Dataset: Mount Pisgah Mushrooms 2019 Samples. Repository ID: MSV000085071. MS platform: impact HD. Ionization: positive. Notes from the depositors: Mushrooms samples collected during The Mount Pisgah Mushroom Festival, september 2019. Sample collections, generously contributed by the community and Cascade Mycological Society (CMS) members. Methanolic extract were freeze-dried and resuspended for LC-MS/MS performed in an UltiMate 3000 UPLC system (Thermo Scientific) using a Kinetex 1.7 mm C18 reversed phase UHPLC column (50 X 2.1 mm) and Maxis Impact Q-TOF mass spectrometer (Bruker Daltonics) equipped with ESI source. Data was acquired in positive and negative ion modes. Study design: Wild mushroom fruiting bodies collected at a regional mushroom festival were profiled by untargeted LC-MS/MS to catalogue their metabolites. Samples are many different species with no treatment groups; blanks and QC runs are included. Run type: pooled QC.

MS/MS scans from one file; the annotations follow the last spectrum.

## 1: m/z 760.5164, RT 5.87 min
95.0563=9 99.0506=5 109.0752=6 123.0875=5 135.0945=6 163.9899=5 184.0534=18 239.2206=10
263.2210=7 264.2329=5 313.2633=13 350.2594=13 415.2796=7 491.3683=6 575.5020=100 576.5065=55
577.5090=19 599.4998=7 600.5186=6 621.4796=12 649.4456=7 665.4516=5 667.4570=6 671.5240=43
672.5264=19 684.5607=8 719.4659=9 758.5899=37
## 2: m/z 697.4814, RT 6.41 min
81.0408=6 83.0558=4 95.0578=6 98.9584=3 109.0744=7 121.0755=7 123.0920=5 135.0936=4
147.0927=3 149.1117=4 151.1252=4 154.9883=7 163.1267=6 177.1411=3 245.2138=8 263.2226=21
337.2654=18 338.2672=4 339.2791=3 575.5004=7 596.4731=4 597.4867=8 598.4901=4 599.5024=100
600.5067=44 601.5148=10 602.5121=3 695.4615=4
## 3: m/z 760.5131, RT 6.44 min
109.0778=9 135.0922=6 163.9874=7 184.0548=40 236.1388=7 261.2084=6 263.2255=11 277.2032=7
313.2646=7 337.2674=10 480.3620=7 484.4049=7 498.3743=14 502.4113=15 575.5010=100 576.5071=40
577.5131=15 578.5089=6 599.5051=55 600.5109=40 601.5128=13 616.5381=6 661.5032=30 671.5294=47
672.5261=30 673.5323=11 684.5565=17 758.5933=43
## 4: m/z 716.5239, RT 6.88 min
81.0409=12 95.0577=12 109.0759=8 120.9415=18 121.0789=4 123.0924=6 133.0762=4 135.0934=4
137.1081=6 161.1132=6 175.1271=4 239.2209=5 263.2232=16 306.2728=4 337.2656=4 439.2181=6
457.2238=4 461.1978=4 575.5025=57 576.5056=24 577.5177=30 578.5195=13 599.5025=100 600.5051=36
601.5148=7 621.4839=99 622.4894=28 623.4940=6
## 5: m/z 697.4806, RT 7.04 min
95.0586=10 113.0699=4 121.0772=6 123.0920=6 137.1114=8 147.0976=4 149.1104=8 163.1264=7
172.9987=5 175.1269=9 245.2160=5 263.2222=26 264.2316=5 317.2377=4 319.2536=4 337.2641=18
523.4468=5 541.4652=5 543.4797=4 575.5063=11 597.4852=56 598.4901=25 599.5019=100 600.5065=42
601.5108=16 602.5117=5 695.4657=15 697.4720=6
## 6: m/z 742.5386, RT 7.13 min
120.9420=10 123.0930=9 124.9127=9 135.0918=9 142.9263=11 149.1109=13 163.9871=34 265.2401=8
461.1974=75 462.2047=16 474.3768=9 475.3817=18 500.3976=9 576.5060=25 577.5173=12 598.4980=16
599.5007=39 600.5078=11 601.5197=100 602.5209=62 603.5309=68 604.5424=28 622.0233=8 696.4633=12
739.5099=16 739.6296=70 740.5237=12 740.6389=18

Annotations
1 (760.5164): PS 34:2, C40H74NO10P, [M+H]+; phosphatidylserine by its class-specific fragments.
Assigned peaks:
- 263.2210 C14H31O4+
- 264.2329 C17H30NO+
- 575.5020 C37H67O4+
- 600.5186 C35H70NO6+
- 649.4456 C34H66O9P+
- 665.4516 C38H66O7P+ loss of C2H9NO3
2 (697.4814): Ion C39H70O8P+, likely [M+H]+ of C39H69O8P; structure open.
Assigned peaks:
- 154.9883 C6H4O3P+
- 263.2226 C14H31O4+
- 575.5004 C37H67O4+
- 597.4867 C39H65O4+ loss of H5O4P
- 599.5024 C39H67O4+ loss of H3PO4
3 (760.5131): phosphatidylserine; PS 34:2; C40H74NO10P; [M+H]+. Only the total of carbons and double bonds is known.
Assigned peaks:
- 263.2255 C17H29NO+•
- 480.3620 C28H51NO3P+
- 502.4113 C28H56NO6+
- 575.5010 C37H67O4+
- 599.5051 C39H67O4+
- 600.5109 C35H71NO4P+
- 661.5032 C40H69O7+ loss of H6NO3P
4 (716.5239): [M+H]+ of PE 34:2, C39H74NO8P (rule-based lipid annotation). Only the total of carbons and double bonds is known.
Assigned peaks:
- 263.2232 C17H29NO+•
- 575.5025 C37H67O4+
- 577.5177 C37H69O4+
- 621.4839 C34H70O7P+ loss of C5H5NO
5 (697.4806): Ion C39H70O8P+, likely [M+H]+ of C39H69O8P; structure open. Likely class: Glycerophospholipids.
Assigned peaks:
- 263.2222 C14H31O4+
- 523.4468 C29H64O5P+
- 543.4797 C36H63O3+
- 575.5063 C37H67O4+
- 597.4852 C39H65O4+ loss of H5O4P
- 599.5019 C39H67O4+ loss of H3PO4
6 (742.5386): PE 36:3, C41H76NO8P, [M+H]+; phosphatidylethanolamine by its class-specific fragments.
Assigned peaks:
- 577.5173 C37H69O4+
- 598.4980 C35H69NO4P+
- 599.5007 C39H67O4+
- 601.5197 C39H69O4+
